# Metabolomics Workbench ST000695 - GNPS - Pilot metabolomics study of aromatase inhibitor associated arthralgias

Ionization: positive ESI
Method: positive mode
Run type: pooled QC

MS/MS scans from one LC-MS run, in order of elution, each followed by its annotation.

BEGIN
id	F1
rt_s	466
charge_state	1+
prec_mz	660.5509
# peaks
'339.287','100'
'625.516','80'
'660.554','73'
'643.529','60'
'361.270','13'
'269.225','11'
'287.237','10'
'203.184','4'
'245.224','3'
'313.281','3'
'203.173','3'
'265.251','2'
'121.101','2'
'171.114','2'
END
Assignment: Fragments: 643.529 C41H71O5+, 625.516 C41H69O4+, 339.287 C21H39O3+. Fragments are those of a diacylglycerol. Mass fits DG 18:1_20:4, C41H70O5, as [M+NH4]+. Double-bond positions are not determined.

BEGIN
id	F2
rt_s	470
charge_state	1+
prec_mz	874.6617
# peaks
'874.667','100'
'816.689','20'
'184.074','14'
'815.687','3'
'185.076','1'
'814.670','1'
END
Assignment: ether phosphatidylcholine; PC O-44:7; C52H92NO7P; [M+H]+. Only the total of carbons and double bonds is known.

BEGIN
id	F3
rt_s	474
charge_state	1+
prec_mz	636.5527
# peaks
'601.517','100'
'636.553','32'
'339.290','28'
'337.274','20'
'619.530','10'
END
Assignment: Peaks explained: 601.517 C39H69O4+, 339.290 C21H39O3+, 337.274 C21H37O3+. Head-group and chain ions give diacylglycerol: DG 18:1_18:2, C39H70O5, [M+NH4]+.
